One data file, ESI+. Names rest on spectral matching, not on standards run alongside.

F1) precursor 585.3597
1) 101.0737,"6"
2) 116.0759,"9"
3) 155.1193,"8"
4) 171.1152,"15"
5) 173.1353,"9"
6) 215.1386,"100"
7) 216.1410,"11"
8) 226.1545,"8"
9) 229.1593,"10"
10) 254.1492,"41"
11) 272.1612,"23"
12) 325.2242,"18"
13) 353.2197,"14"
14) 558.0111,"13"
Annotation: C27H49N6O8+; most likely C27H48N6O8 as [M+H]+. No structure assigned. Likely class: Polypeptides. Estimated probability 0.93. It comes off at 178 s.
Peak assignments: 155.1193: C8H15N2O+ | 215.1386: C10H19N2O3+ | 226.1545: C11H20N3O2+ | 229.1593: C16H21O+ | 272.1612: C12H22N3O4+

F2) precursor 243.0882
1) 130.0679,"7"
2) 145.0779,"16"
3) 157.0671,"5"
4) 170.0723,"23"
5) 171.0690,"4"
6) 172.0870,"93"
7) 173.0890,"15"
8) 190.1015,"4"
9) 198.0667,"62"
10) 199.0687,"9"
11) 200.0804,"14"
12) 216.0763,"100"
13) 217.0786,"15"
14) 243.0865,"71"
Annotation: [M+H]+, C12H10N4O2, Cc1cc2nc3nc(O)nc(O)c3nc2cc1C, lumichrome [level 2]. It comes off at 199 s.
Peak assignments: 170.0723: C10H8N3+ (loss of C2H3NO2) | 172.0870: C10H10N3+ (loss of C2HNO2) | 198.0667: C11H8N3O+ (loss of CH3NO) | 216.0763: C11H10N3O2+ (loss of HCN) | 243.0865: C12H11N4O2+ precursor

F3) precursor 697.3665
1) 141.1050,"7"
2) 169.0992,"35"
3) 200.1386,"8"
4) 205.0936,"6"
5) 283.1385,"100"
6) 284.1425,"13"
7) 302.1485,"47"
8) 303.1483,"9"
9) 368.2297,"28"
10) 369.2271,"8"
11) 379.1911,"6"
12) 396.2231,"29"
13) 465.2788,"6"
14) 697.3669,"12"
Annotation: C34H49N8O8+; most likely C34H48N8O8 as [M+H]+. No structure assigned. Likely class: Polypeptides. Estimated probability 0.96. It comes off at 208 s.
Candidates for C34H48N8O8 [M+H]+, with the chance of each: CCC(C)C(NC(=O)C(CC(N)=O)NC(=O)C(C)NC(=O)C1CCCN1)C(=O)N1CCCC1C(=O)NC(Cc1c[nH]c2ccccc12)C(=O)O (in silico), p=17% | none of these, p=83%

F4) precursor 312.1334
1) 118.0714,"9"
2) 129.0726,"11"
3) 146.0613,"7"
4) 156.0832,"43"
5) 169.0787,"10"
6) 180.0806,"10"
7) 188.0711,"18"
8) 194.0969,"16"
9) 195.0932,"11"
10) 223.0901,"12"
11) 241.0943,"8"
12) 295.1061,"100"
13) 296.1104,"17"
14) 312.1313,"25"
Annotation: The ion is C17H18N3O3+. Estimated probability 0.99. It comes off at 227 s.
Peak assignments: 146.0613: C9H8NO+ (loss of C8H10N2O2) | 180.0806: C13H10N+ (loss of C4H8N2O3) | 188.0711: C11H10NO2+ (loss of C6H8N2O) | 194.0969: C14H12N+ (loss of C3H6N2O3) | 195.0932: C13H11N2+ (loss of C4H7NO3) | 295.1061: C17H15N2O3+ (loss of NH3)

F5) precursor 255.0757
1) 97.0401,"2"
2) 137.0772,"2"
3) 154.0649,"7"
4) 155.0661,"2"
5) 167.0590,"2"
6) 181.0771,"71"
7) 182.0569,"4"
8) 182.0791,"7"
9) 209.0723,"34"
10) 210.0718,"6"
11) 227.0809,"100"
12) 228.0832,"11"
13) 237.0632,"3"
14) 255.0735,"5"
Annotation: C14H11N2O3+; most likely C14H10N2O3 as [M+H]+. No structure assigned. Estimated probability 0.99. It comes off at 256 s.
Candidates for C14H10N2O3 [M+H]+, with the chance of each: 9H-Pyrido(3,4-b)indole-3-carboxylic acid, 1-acetyl-, CC(=O)c1nc(C(=O)O)cc2c1[nH]c1ccccc12, p=15% | O=C(O)c1cc2c([nH]c3ccccc32)c(C=CO)n1 (in silico), p=10% | none of these, p=75%
Peak assignments: 154.0649: C11H8N+ (loss of C3H3NO3) | 181.0771: C12H9N2+ (loss of C2H2O3) | 209.0723: C13H9N2O+ (loss of CH2O2) | 227.0809: C13H11N2O2+ (loss of CO)

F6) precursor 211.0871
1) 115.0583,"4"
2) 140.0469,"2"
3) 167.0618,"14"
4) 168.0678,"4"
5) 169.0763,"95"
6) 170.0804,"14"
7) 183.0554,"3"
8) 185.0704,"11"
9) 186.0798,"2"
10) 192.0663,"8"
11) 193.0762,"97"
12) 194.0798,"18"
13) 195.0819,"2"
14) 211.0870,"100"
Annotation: 1-acetyl beta carboline, C13H10N2O, [M+H]+, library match (level 2). SMILES CC(=O)c1nccc2c1[nH]c1ccccc12. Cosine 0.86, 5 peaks. It comes off at 269 s.
Peak assignments: 167.0618: C11H7N2+ (loss of C2H4O) | 169.0763: C11H9N2+ (loss of C2H2O) | 185.0704: C11H9N2O+ (loss of C2H2) | 193.0762: C13H9N2+ (loss of H2O) | 211.0870: C13H11N2O+ precursor

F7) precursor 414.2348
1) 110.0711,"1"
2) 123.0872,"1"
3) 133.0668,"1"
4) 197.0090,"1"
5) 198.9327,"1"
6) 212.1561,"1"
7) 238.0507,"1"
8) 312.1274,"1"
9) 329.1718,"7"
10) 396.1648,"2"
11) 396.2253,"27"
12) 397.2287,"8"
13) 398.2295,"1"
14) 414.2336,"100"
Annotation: C21H33N3NaO4+; most likely C21H33N3O4 as [M+Na]+. No structure assigned. Likely class: Benzene and substituted derivatives. This ion alone may not settle the call. Estimated probability 0.91. It comes off at 343 s.
Peak assignments: 329.1718: C18H26NaO4+ (loss of C3H7N3) | 396.2253: C21H31N3NaO3+ (loss of H2O) | 414.2336: C21H33N3NaO4+ precursor

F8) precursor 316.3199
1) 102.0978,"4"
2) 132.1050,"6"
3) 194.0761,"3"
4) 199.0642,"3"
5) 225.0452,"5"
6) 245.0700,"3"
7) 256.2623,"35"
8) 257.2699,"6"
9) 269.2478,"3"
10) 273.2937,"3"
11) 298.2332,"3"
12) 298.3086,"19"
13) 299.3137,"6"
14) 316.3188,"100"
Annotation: The ion is C19H42NO2+. Estimated probability 0.94. It comes off at 347 s.
Peak assignments: 256.2623: C16H34NO+ (loss of C3H8O) | 298.3086: C19H40NO+ (loss of H2O) | 316.3188: C19H42NO2+ precursor

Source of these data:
Source: Bacillus subtilis
Acquired on: maXis
Strain: EA-CB0015
Genotype: morphotype T
Title: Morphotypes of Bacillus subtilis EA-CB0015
